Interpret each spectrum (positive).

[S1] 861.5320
174.1126	999	C8H16NO3+
101.0602	520	C5H9O2+
83.0497	340	C5H7O+
142.1228	276	C8H16NO+
88.0763	200	C4H10NO+
145.0860	196	C7H13O3+
98.0969	130	C6H12N+
156.1020	102	C8H14NO2+
127.0756	100	C7H11O2+
116.0710	77	C5H10NO2+
132.1021	75	C6H14NO2+
175.1160	71
114.0916	41	C6H12NO+
100.0762	38	C5H10NO+
87.0446	31	C4H7O2+
Call: Level 3: related to the [M+H]+ ion of Spiramycin, COC1C(O)CC(=O)OC(C)CC=CC=CC(OC2CCC(N(C)C)C(C)O2)C(C)CC(CC=O)C1OC1OC(C)C(OC2CC(C)(O)C(O)C(C)O2)C(N(C)C)C1O, with +H2O (+18.0106 Da). That gives C43H77N2O15+. Reads as water added: a hydrated form, or a less dehydrated ion of the same compound. The formula is firmer than the structure. Retention time: 3.8 min.

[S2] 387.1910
144.0809	999	C10H10N+
369.1807	730	C21H25N2O4+ (H2O lost)
387.1899	271	C21H27N2O5+ precursor
216.9631	200
370.1847	179
309.1583	166	C16H23NO5+•
225.1382	140	C15H17N2+
89.0599	111
145.0840	104
74.0968	95	C4H12N+
355.1638	71
221.1075	65	C15H13N2+
369.1321	64
239.1180	62	C15H15N2O+
340.1440	61
138.0909	60	C8H12NO+
210.1130	59	C11H16NO3+
270.1145	59
228.1022	53	C14H14NO2+
303.3197	52
133.0853	49
210.0905	48
Call: Ion C21H27N2O5+, likely [M+H]+ of C21H26N2O5; structure open. (p = 0.92). Retention time: 3.9 min.

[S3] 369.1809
168.1020	999	C9H14NO2+
369.1808	520	C21H25N2O4+ precursor
126.0915	422	C7H12NO+
252.1014	197	C16H14NO2+
98.0606	121	C5H8NO+
144.0807	114	C10H10N+
309.1596	112	C19H21N2O2+ (C2H4O2 lost)
210.0918	102	C14H12NO+
55.0185	99	C3H3O+
284.1288	92	C17H18NO3+ (C4H7NO lost)
238.0860	91	C15H12NO2+
169.1053	91
100.0762	74	C5H10NO+
138.0914	73	C8H12NO+
208.1128	64	C15H14N+
114.0917	63	C6H12NO+
112.0762	61	C6H10NO+
270.1144	58
160.0757	57	C10H10NO+
225.1385	53	C15H17N2+
224.1069	50	C15H14NO+
224.0700	48
Call: Composition C21H25N2O4+; not identified further. (p = 0.99). Retention time: 3.9 min.

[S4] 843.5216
174.1126	999	C8H16NO3+
101.0602	438	C5H9O2+
83.0497	355	C5H7O+
142.1228	300	C8H16NO+
145.0860	185	C7H13O3+
88.0762	165	C4H10NO+
98.0969	130	C6H12N+
156.1021	100	C8H14NO2+
127.0756	100	C7H11O2+
116.0709	81	C5H10NO2+
175.1161	64
132.1022	64	C6H14NO2+
100.0762	38	C5H10NO+
114.0917	37	C6H12NO+
87.0446	35	C4H7O2+
540.3182	31	C28H46NO9+
Call: Neutral formula C43H74N2O14 ([M+H]+); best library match Spiramycin, SMILES O1C(OC2C=CC=CCC(C)OC(=O)CC(O)C(OC)C(OC3OC(C)C(OC4CC(C)(O)C(O)C(C)O4)C(N(C)C)C3O)C(CC=O)CC2C)CCC(N(C)C)C1C. (Organooxygen compounds). Retention time: 3.9 min.

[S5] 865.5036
865.5031	999	C43H74N2NaO14+ precursor
721.4250	241	C36H62N2NaO11+
142.1231	155	C8H16NO+
564.3166	144
98.0970	92	C6H12N+
391.2085	91	C17H31N2O8+
389.1940	91	C20H30NaO6+
174.1126	89	C8H16NO3+
708.3907	87
722.4305	79
101.0601	65	C5H9O2+
562.2996	57	C28H45NNaO9+
88.0762	48	C4H10NO+
580.3096	47	C28H47NNaO10+
703.4143	46	C36H60N2NaO10+
83.0498	45	C5H7O+
167.0687	40
548.3201	38	C28H47NNaO8+
373.2001	35
407.2026	34	C17H31N2O9+
565.3171	30
254.1373	29	C11H21NNaO4+
Call: Level 3: C43H74N2O14 | [M+Na]+ | Spiramycin or isomer | COC1C(O)CC(=O)OC(C)CC=CC=CC(OC2CCC(N(C)C)C(C)O2)C(C)CC(CC=O)C1OC1OC(C)C(OC2CC(C)(O)C(O)C(C)O2)C(N(C)C)C1O. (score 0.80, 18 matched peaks). Retention time: 4.0 min.

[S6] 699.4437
174.1126	999	C8H16NO3+
88.0762	324	C4H10NO+
142.1228	204	C8H16NO+
98.0969	180	C6H12N+
156.1022	155	C8H14NO2+
116.0709	146	C5H10NO2+
87.0446	91
132.1023	85	C6H14NO2+
175.1159	80
100.0760	64	C5H10NO+
114.0916	59	C6H12NO+
58.0658	52
115.0999	49
84.0816	48	C5H10N+
101.0844	47
Call: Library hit: O=C1CC(O)C(OC)C(OC2OC(C)C(O)C(N(C)C)C2O)C(CC=O)CC(C)C(OC2CCC(N(C)C)C(C)O2)C=CC=CCC(C)O1; C36H62N2O11; [M+H]+. Stereochemistry is not determined. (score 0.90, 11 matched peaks). Retention time: 4.0 min.

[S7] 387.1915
144.0809	999	C10H10N+
387.1914	293	C21H27N2O5+ precursor
369.1809	151	C21H25N2O4+ (H2O lost)
145.0844	94
256.1189	92	C12H18NO5+
288.1232	89	C16H18NO4+ (C5H9NO lost)
309.1600	84	C19H21N2O2+ (C2H6O3 lost)
270.1120	51	C16H16NO3+
210.0916	44	C14H12NO+
100.0761	43	C5H10NO+
168.0807	42	C12H10N+
182.0968	39
228.1019	36
370.1843	35
252.1014	31
214.0865	30
243.1488	30
Call: Ion C21H27N2O5+, likely [M+H]+ of C21H26N2O5; structure open. (p = 0.98). Retention time: 4.0 min.

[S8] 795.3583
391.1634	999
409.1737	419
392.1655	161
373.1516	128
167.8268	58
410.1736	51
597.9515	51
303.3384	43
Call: No annotation. Retention time: 4.0 min.

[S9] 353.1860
144.0810	999	C10H10N+
353.1859	814	C21H25N2O3+ precursor
246.1125	351	C14H16NO3+
212.1277	203	C11H18NO3+
168.0812	177	C12H10N+
74.0970	144	C4H12N+
228.1022	103	C14H14NO2+
186.0918	101	C12H12NO+
351.1716	73
196.0762	72	C13H10NO+
69.0342	52	C4H5O+
321.1598	51	C20H21N2O2+ (CH4O lost)
335.1742	50
247.1163	48
101.0598	47	C5H9O2+
160.0765	47	C10H10NO+
115.0752	40
307.1306	38
87.0447	36
215.0114	36
85.1073	35
222.0266	35
Call: Ion C21H25N2O3+, likely [M+H]+ of C21H24N2O3; structure open. (p = 0.86). Retention time: 4.0 min.
Candidates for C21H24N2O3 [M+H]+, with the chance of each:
CCC12CC(C(=O)OC)C3=Nc4ccccc4C34CCN(CC3OC31)C42, p=9%
COC(=O)C12COC(C)C3=CCCN(CCc4c1[nH]c1ccccc41)C32, p=8%
CCC12CN3CCc4c([nH]c5ccccc45)C(C(=O)OC)(C1)C3C1OC12, p=4%
none of these, p=79%

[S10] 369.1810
369.1809	999	C21H25N2O4+ precursor
144.0809	739	C10H10N+
225.1387	477	C15H17N2+
293.1650	372	C19H21N2O+ (C2H4O3 lost)
309.1600	360	C19H21N2O2+ (C2H4O2 lost)
171.0917	162	C11H11N2+
138.0915	152	C8H12NO+
340.1420	147	C19H20N2O4+•
294.1678	80
226.1426	80
310.1649	78
160.0760	72	C10H10NO+
145.0847	71
122.0969	62	C8H12N+
341.1866	61	C20H25N2O3+ (CO lost)
210.1130	59	C11H16NO3+
182.0968	55	C13H12N+
224.1286	45	C12H18NO3+
74.0970	45	C4H12N+
170.0603	45	C11H8NO+
210.0908	44	C14H12NO+
351.1699	44	C21H23N2O3+ (H2O lost)
Call: Composition C21H25N2O4+; not identified further. (p = 1.00). Retention time: 4.0 min.

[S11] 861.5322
174.1125	999	C8H16NO3+
101.0601	477	C5H9O2+
83.0496	375	C5H7O+
142.1226	247	C8H16NO+
145.0857	240	C7H13O3+
88.0763	219	C4H10NO+
98.0968	142	C6H12N+
156.1021	105	C8H14NO2+
127.0757	94	C7H11O2+
132.1026	61	C6H14NO2+
116.0711	51	C5H10NO2+
102.0636	49
175.1160	40
232.1547	37
114.0914	36
87.0446	34
84.0814	32
77.0987	32
Call: Composition C43H77N2O15+; not identified further. (p = 1.00). Retention time: 4.0 min.

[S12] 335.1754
335.1758	999	C21H23N2O2+ precursor
303.1494	729	C20H19N2O+ (CH4O lost)
121.0890	428	C8H11N+•
275.1544	187	C19H19N2+ (C2H4O2 lost)
304.1529	156
101.0602	115	C5H9O2+
174.1126	105
273.1393	91	C19H17N2+ (C2H6O2 lost)
83.0498	90	C5H7O+
221.1905	76
192.1219	73
74.0970	67	C4H12N+
120.0807	62	C8H10N+
215.0928	52
183.0679	51
303.1883	49
261.1389	48	C18H17N2+ (C3H6O2 lost)
122.0923	43
88.0760	38	C4H10NO+
87.0451	37	C4H7O2+
156.0816	36	C11H10N+
169.1691	36
Call: Composition C21H23N2O2+; not identified further. (p = 1.00). Retention time: 4.0 min.
Candidates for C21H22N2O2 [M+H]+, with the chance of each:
C=CC12C=CCN3CCC4(C(=C(C(=O)OC)C1)Nc1ccccc14)C32, p=13%
none of these, p=87%

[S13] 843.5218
174.1126	999	C8H16NO3+
101.0602	437	C5H9O2+
83.0497	333	C5H7O+
142.1228	283	C8H16NO+
88.0763	172	C4H10NO+
145.0860	170	C7H13O3+
98.0969	116	C6H12N+
156.1021	103	C8H14NO2+
127.0756	94	C7H11O2+
116.0710	84	C5H10NO2+
132.1022	63	C6H14NO2+
175.1161	62
540.3170	37	C28H46NO9+
87.0446	37	C4H7O2+
114.0917	37	C6H12NO+
100.0762	36	C5H10NO+
84.0813	31	C5H10N+
Call: Level 2: Spiramycin | C43H74N2O14 | [M+H]+ | COC1C(O)CC(=O)OC(C)CC=CC=CC(OC2CCC(N(C)C)C(C)O2)C(C)CC(CC=O)C1OC1OC(C)C(OC2CC(C)(O)C(O)C(C)O2)C(N(C)C)C1O. Retention time: 4.0 min.

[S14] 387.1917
144.0809	999	C10H10N+
387.1910	347	C21H27N2O5+ precursor
369.1812	166	C21H25N2O4+ (H2O lost)
309.1585	112	C16H23NO5+•
145.0845	97
256.1192	92	C12H18NO5+
288.1238	86	C16H18NO4+ (C5H9NO lost)
210.0912	58	C14H12NO+
270.1116	50
100.0759	46	C5H10NO+
182.0962	44	C13H12N+
74.0969	44	C4H12N+
310.1653	39
209.1075	36
243.1496	33
168.0808	32
252.1018	30
89.0600	30
Call: Ion C21H27N2O5+, likely [M+H]+ of C21H26N2O5; structure open. (p = 0.97). Retention time: 4.1 min.

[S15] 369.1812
74.0971	999	C4H12N+
353.1866	311
160.0759	208	C10H10NO+
164.0344	157	C8H6NO3+
369.1811	142	C21H25N2O4+ precursor
57.0706	124	C4H9+
136.0394	117	C7H6NO2+
354.1934	116
144.0809	108	C10H10N+
134.0811	63	C5H12NO3+
116.0709	58	C5H10NO2+
225.1395	57	C15H17N2+
212.1283	46	C11H18NO3+
309.1612	43	C19H21N2O2+ (C2H4O2 lost)
187.0872	39
226.1438	37
75.1006	34
351.1703	32
132.0813	31
Call: Composition C21H25N2O4+; not identified further. (p = 0.98). Retention time: 4.1 min.

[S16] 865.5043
865.5032	999	C43H74N2NaO14+ precursor
721.4245	271	C36H62N2NaO11+
142.1228	202	C8H16NO+
564.3160	156
389.1945	112	C20H30NaO6+
98.0969	104	C6H12N+
391.2102	101	C20H32NaO6+
708.3920	84	C35H59NNaO12+
565.3153	71
580.3100	71	C28H47NNaO10+
562.3006	66
174.1128	66	C8H16NO3+
722.4313	65
703.4183	63
88.0763	60	C4H10NO+
390.1976	47
101.0602	37	C5H9O2+
407.2080	36	C22H31O7+
196.0967	33
83.0499	30	C5H7O+
306.9621	29
70.9304	28
Call: Level 3: C43H74N2O14 | [M+Na]+ | Spiramycin or isomer | C1(C)OC(OC2C=CC=CCC(C)OC(=O)CC(O)C(OC)C(OC3OC(C)C(OC4CC(C)(O)C(O)C(C)O4)C(N(C)C)C3O)C(CC=O)CC2C)CCC1N(C)C. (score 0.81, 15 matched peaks). Retention time: 4.1 min.

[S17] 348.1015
158.0272	999	C6H8NO2S+
235.9875	131
160.0431	110	C6H10NO2S+
289.1336	77
68.0502	73	C4H6N+
159.0321	73
236.9955	70
114.0555	69	C5H8NO2+
192.9820	67
305.9933	55
191.0809	51	C10H11N2O2+
236.9713	44
106.0656	36
219.9924	35
74.0970	34
112.0219	32
Call: Ion C16H18N3O4S+, likely [M+H]+ of C16H17N3O4S; structure open. Class: Lactams. (p = 0.95). Retention time: 4.1 min.

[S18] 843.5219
174.1126	999	C8H16NO3+
101.0602	474	C5H9O2+
83.0497	361	C5H7O+
142.1228	300	C8H16NO+
145.0860	185	C7H13O3+
88.0763	163	C4H10NO+
98.0968	121	C6H12N+
156.1019	110	C8H14NO2+
127.0757	105	C7H11O2+
116.0710	78	C5H10NO2+
132.1019	76	C6H14NO2+
175.1161	66
100.0761	43	C5H10NO+
87.0446	42	C4H7O2+
114.0916	42	C6H12NO+
109.0652	40
540.3168	36	C28H46NO9+
115.0996	31
Call: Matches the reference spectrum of Spiramycin. Formula C43H74N2O14, ion [M+H]+, structure COC1C(O)CC(=O)OC(C)CC=CC=CC(OC2CCC(N(C)C)C(C)O2)C(C)CC(CC=O)C1OC1OC(C)C(OC2CC(C)(O)C(O)C(C)O2)C(N(C)C)C1O. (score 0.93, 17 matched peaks). Retention time: 4.1 min.

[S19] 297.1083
136.0394	999	C7H6NO2+
164.0342	687	C8H6NO3+
134.0813	231	C5H12NO3+
116.0709	210	C5H10NO2+
251.1025	100	C12H15N2O4+ (CH2O2 lost)
154.0500	91	C7H8NO3+
182.0448	88	C8H8NO4+
56.0502	61
74.0606	61	C3H8NO+
137.0428	58
165.0381	57
Call: Formula C13H16N2O6, ion [M+H]+. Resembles methyl 2-[(3-formamido-2-hydroxybenzoyl)amino]-3-hydroxybutanoate (COC(=O)C(NC(=O)c1cccc(NC=O)c1O)C(C)O) but not peak for peak; possibly an isomer. Retention time: 4.2 min.

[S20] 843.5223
174.1126	999	C8H16NO3+
101.0601	479	C5H9O2+
83.0498	346	C5H7O+
142.1228	286	C8H16NO+
145.0861	178	C7H13O3+
88.0762	167	C4H10NO+
98.0969	142	C6H12N+
156.1019	125	C8H14NO2+
127.0758	118	C7H11O2+
116.0710	92	C5H10NO2+
132.1021	72	C6H14NO2+
175.1163	65
540.3146	43
100.0762	40	C5H10NO+
87.0445	39	C4H7O2+
219.0544	37
114.0913	30	C6H12NO+
Call: Spiramycin, C43H74N2O14, [M+H]+, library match (level 2). SMILES COC1C(O)CC(=O)OC(C)CC=CC=CC(OC2CCC(N(C)C)C(C)O2)C(C)CC(CC=O)C1OC1OC(C)C(OC2CC(C)(O)C(O)C(C)O2)C(N(C)C)C1O. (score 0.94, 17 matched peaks). Retention time: 4.2 min.

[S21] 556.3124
174.1127	999	C8H16NO3+
88.0763	358	C4H10NO+
116.0710	193	C5H10NO2+
98.0968	166	C6H12N+
156.1020	158	C8H14NO2+
132.1020	128	C6H14NO2+
87.0447	125	C4H7O2+
114.0919	79	C6H12NO+
175.1159	71
115.0996	68
101.0843	66
59.0502	46	C3H7O+
84.0815	44	C5H10N+
100.0766	42	C5H10NO+
58.0661	38
Call: Composition C28H46NO10+; not identified further. Class: Organooxygen compounds. (p = 1.00). Retention time: 4.3 min.

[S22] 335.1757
168.0810	999	C12H10N+
228.1021	990	C14H14NO2+
196.0760	385	C13H10NO+
229.1056	136
169.0845	123
214.0866	72	C13H12NO2+
335.1762	49	C21H23N2O2+ precursor
197.0794	43
144.0810	42	C10H10N+
Call: Composition C21H23N2O2+; not identified further. (p = 1.00). Retention time: 4.3 min.

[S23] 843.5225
174.1126	999	C8H16NO3+
142.1227	564	C8H16NO+
101.0601	508	C5H9O2+
83.0497	473	C5H7O+
88.0762	171	C4H10NO+
127.0754	170	C7H11O2+
98.0968	158	C6H12N+
145.0862	151	C7H13O3+
156.1021	91	C8H14NO2+
116.0706	82	C5H10NO2+
132.1019	75	C6H14NO2+
175.1154	74
143.1260	55
219.7627	52
100.0760	44	C5H10NO+
174.0759	42
540.3143	42
87.0446	41	C4H7O2+
85.0291	41	C4H5O2+
111.0441	35
109.0647	35
115.0996	34
Call: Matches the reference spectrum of Spiramycin. Formula C43H74N2O14, ion [M+H]+, structure COC1C(O)CC(=O)OC(C)CC=CC=CC(OC2CCC(N(C)C)C(C)O2)C(C)CC(CC=O)C1OC1OC(C)C(OC2CC(C)(O)C(O)C(C)O2)C(N(C)C)C1O. Class: Organic oxygen compounds / Organooxygen compounds. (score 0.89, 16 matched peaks). Retention time: 4.3 min.

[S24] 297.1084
136.0394	999	C7H6NO2+
164.0343	814	C8H6NO3+
116.0709	273	C5H10NO2+
134.0814	189	C5H12NO3+
182.0450	93	C8H8NO4+
251.1026	82	C12H15N2O4+ (CH2O2 lost)
154.0498	79	C7H8NO3+
74.0608	65	C3H8NO+
137.0427	62
74.0970	53
56.0502	51
244.8869	45
165.0372	34
279.0960	32
252.1023	31
Call: C13H16N2O6, [M+H]+: methyl 2-[(3-formamido-2-hydroxybenzoyl)amino]-3-hydroxybutanoate or an isomer (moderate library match). COC(=O)C(NC(=O)c1cccc(NC=O)c1O)C(C)O. Class: Benzene and substituted derivatives. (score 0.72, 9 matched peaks). Retention time: 4.3 min.

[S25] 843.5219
174.1125	999	C8H16NO3+
101.0601	460	C5H9O2+
142.1227	387	C8H16NO+
83.0496	358	C5H7O+
88.0762	203	C4H10NO+
145.0864	160	C7H13O3+
98.0969	135	C6H12N+
127.0755	130	C7H11O2+
156.1023	106	C8H14NO2+
132.1024	102	C6H14NO2+
116.0708	72	C5H10NO2+
175.1161	52
540.3181	44
303.3243	41
114.0913	41
87.0445	40
100.0759	35
232.1542	33
174.0761	32
Call: Level 2: Spiramycin | C43H74N2O14 | [M+H]+ | COC1C(O)CC(=O)OC(C)CC=CC=CC(OC2CCC(N(C)C)C(C)O2)C(C)CC(CC=O)C1OC1OC(C)C(OC2CC(C)(O)C(O)C(C)O2)C(N(C)C)C1O Regioisomers cannot be ruled out by MS2. Class: Organic oxygen compounds > Organooxygen compounds. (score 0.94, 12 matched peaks). Retention time: 4.4 min.

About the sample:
MS platform: Q Exactive HF
Preparation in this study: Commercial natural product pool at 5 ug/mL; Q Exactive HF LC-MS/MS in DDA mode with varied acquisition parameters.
This injection: method: DDA, isolation window setting 4; dose: 5 ug/mL; material: commercial natural products pool
Data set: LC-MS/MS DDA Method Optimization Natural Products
Keywords: Natural compounds, Parameters, DDA
